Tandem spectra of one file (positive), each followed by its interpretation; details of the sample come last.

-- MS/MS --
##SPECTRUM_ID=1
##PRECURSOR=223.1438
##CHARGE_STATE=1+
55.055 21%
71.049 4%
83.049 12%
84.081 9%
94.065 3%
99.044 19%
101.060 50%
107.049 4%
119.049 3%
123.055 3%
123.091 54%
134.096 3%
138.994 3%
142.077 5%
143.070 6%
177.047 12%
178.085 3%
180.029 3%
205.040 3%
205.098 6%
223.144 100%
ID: Ion formula C12H19N2O2+; adduct and structure open. Confidence 0.99. RT 32 s.
Fragment ions: 55.055 C4H7+; 71.049 C4H7O+; 83.049 C5H7O+; 84.081 C5H10N+; 94.065 C6H8N+; 99.044 C5H7O2+; 101.060 C5H9O2+; 107.049 C7H7O+; 119.049 C8H7O+; 123.055 C6H7N2O+; 123.091 C7H11N2+; 134.096 C9H12N+ (loss of C3H7NO2); 223.144 C12H19N2O2+ (precursor)

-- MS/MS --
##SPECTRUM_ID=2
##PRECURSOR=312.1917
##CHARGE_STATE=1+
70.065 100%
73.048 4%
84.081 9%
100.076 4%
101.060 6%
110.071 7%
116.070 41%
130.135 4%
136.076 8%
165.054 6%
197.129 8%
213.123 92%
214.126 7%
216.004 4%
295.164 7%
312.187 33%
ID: C15H26N3O4+; most likely C15H25N3O4 as [M+H]+. No structure assigned. Confidence 0.98. RT 32 s.
Chance of each structure for C15H25N3O4 [M+H]+: NCCCCC(=O)N1CCCC1C(=O)N1CCCC1C(=O)O (in silico) (16%); Val-pro-pro, CC(C)C(N)C(=O)N1CCCC1C(=O)N1CCCC1C(=O)O (8%); none of these (76%)
Fragment ions: 70.065 C4H8N+; 84.081 C5H10N+; 100.076 C5H10NO+; 101.060 C5H9O2+; 110.071 C5H8N3+; 116.070 C5H10NO2+; 130.135 C6H16N3+; 136.076 C8H10NO+; 165.054 C9H9O3+; 197.129 C10H17N2O2+; 213.123 C10H17N2O3+ (loss of C5H9NO)

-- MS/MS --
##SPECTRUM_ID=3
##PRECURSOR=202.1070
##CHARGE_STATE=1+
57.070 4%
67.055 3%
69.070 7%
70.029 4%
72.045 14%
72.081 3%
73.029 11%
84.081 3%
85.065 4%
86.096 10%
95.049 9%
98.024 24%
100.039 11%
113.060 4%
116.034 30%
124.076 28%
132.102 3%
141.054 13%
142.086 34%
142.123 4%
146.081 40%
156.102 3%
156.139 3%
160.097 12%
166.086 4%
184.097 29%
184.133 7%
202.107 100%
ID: Ion formula C9H16NO4+; adduct and structure open. Likely class: Organooxygen compounds. Confidence 1.00. RT 33 s.
Fragment ions: 57.070 C4H9+; 67.055 C5H7+; 69.070 C5H9+; 70.029 C3H4NO+; 72.045 C3H6NO+; 72.081 C4H10N+; 73.029 C3H5O2+; 84.081 C5H10N+; 85.065 C5H9O+; 86.096 C5H12N+; 95.049 C6H7O+; 98.024 C4H4NO2+; 100.039 C4H6NO2+; 113.060 C6H9O2+ (loss of C3H7NO2); 116.034 C4H6NO3+ (loss of C5H10O); 124.076 C7H10NO+ (loss of C2H6O3); 132.102 C6H14NO2+ (loss of C3H2O2); 141.054 C7H9O3+ (loss of C2H7NO); 142.086 C7H12NO2+ (loss of C2H4O2); 146.081 C6H12NO3+ (loss of C3H4O); 156.102 C8H14NO2+ (loss of CH2O2); 160.097 C7H14NO3+ (loss of C2H2O); 166.086 C9H12NO2+ (loss of 2 H2O); 184.097 C9H14NO3+ (loss of H2O); 202.107 C9H16NO4+ (precursor)

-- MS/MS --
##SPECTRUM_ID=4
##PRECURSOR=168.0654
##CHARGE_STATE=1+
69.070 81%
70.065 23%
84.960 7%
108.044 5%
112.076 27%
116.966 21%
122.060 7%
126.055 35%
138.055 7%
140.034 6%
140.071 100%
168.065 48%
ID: Ion formula C8H10NO3+; adduct and structure open. Confidence 0.99. RT 38 s.
Fragment ions: 69.070 C5H9+ (loss of C3HNO3); 70.065 C4H8N+ (loss of C4H2O3); 108.044 C6H6NO+ (loss of C2H4O2); 112.076 C6H10NO+ (loss of C2O2); 122.060 C7H8NO+ (loss of CH2O2); 126.055 C6H8NO2+ (loss of C2H2O); 138.055 C7H8NO2+ (loss of CH2O); 140.034 C6H6NO3+ (loss of C2H4); 140.071 C7H10NO2+ (loss of CO); 168.065 C8H10NO3+ (precursor)

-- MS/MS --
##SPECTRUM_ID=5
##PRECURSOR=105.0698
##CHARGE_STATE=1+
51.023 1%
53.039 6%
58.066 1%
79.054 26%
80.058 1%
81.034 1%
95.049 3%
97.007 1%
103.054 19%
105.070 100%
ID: Ion formula C8H9+; adduct and structure open. Confidence 1.00. RT 38 s.
Fragment ions: 53.039 C4H5+ (loss of C4H4); 79.054 C6H7+ (loss of C2H2); 105.070 C8H9+ (precursor)

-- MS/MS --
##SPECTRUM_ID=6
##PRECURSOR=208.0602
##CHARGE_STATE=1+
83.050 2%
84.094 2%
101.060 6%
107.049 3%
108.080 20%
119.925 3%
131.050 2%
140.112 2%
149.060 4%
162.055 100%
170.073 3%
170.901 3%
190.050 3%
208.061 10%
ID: C10H10NO4+; most likely C10H9NO4 as [M+H]+. No structure assigned. Confidence 0.91. RT 39 s.
Fragment ions: 108.080 C7H10N+ (loss of C3O4); 149.060 C9H9O2+ (loss of CHNO2); 162.055 C9H8NO2+ (loss of CH2O2); 208.061 C10H10NO4+ (precursor)

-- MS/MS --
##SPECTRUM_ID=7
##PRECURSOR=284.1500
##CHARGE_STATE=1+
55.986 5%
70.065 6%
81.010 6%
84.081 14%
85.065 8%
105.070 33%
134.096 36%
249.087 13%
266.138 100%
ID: C14H22NO5+; most likely C14H21NO5 as [M+H]+. No structure assigned. Confidence 0.95. RT 39 s.
Fragment ions: 70.065 C4H8N+; 84.081 C5H10N+; 85.065 C5H9O+; 105.070 C8H9+; 134.096 C9H12N+; 266.138 C14H20NO4+ (loss of H2O)

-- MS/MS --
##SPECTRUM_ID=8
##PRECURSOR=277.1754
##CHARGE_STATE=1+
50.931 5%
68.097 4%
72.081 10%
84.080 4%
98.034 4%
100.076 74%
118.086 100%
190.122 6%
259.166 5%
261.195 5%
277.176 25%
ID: C12H25N2O5+; most likely C12H24N2O5 as [M+H]+. No structure assigned. Likely class: Carboxylic acids and derivatives. Confidence 0.98. RT 43 s.
Fragment ions: 72.081 C4H10N+; 84.080 C5H10N+; 100.076 C5H10NO+; 118.086 C5H12NO2+; 259.166 C12H23N2O4+ (loss of H2O); 277.176 C12H25N2O5+ (precursor)

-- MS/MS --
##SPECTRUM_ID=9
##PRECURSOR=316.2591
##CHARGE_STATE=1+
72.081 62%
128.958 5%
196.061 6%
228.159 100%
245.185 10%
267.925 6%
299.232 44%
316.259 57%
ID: C16H34N3O3+; most likely C16H33N3O3 as [M+H]+. No structure assigned. Confidence 0.96. RT 57 s.
Chance of each structure for C16H33N3O3 [M+H]+: NCCCCNCCCNC(=O)CCCCCCCC(=O)O (in silico) (14%); NCCCNCCCCNC(=O)CCCCCCCC(=O)O (in silico) (6%); none of these (80%)
Fragment ions: 72.081 C4H10N+; 228.159 C12H22NO3+ (loss of C4H12N2); 245.185 C12H25N2O3+ (loss of C4H9N); 299.232 C16H31N2O3+ (loss of NH3); 316.259 C16H34N3O3+ (precursor)

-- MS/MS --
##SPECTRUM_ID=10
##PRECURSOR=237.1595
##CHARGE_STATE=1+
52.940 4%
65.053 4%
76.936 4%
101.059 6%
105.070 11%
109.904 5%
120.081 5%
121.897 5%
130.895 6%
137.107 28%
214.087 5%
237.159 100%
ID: Ion formula C13H21N2O2+; adduct and structure open. Confidence 0.95. RT 57 s.
Fragment ions: 101.059 C5H9O2+; 105.070 C8H9+; 120.081 C8H10N+; 137.107 C8H13N2+; 237.159 C13H21N2O2+ (precursor)

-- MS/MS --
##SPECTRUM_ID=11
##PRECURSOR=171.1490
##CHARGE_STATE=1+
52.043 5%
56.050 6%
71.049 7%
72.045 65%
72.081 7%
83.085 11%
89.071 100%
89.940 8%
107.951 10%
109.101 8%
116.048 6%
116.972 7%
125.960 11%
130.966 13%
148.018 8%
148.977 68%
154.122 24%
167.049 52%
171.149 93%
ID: C9H19N2O+; most likely C9H18N2O as [M+H]+. No structure assigned. Confidence 0.93. RT 66 s.
Chance of each structure for C9H18N2O [M+H]+: 3-Cyclohexyl-1,1-dimethylurea, CN(C)C(=O)NC1CCCCC1 (22%); none of these (78%)
Fragment ions: 56.050 C3H6N+; 71.049 C4H7O+; 72.045 C3H6NO+ (loss of C6H13N); 72.081 C4H10N+ (loss of C5H9NO); 83.085 C6H11+ (loss of C3H8N2O); 89.071 C3H9N2O+ (loss of C6H10); 109.101 C8H13+ (loss of CH6N2O); 154.122 C9H16NO+ (loss of NH3); 171.149 C9H19N2O+ (precursor)

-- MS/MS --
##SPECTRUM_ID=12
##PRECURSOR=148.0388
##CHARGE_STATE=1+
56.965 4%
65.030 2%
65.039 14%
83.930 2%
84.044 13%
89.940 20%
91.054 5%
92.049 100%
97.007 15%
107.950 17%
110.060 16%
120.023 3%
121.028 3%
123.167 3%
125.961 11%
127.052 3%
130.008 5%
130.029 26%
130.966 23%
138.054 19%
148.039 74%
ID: Ion formula C8H6NO2+; adduct and structure open. Confidence 0.99. RT 99 s.
Chance of each structure for C8H7NO3 [M+H-H2O]+: Formylanthranilic acid, O=CNc1ccccc1C(=O)O (24%); Isatinic acid, Nc1ccccc1C(=O)C(=O)O (3%); none of these (73%)
Fragment ions: 65.039 C5H5+ (loss of C3HNO2); 92.049 C6H6N+ (loss of C2O2); 148.039 C8H6NO2+ (precursor)

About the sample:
Species: Mus musculus
Instrument: Q Exactive
Treatment: BBS (control)
Material: stool
Sleep: sleep deprivation
Time: surgery
Extract: methanol-water (1:1)
Method: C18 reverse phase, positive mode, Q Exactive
Strain: C57BL/6N
Latitude and longitude as deposited: 42.06 N, 87.67 W
Data set: ONR Primary - Stool
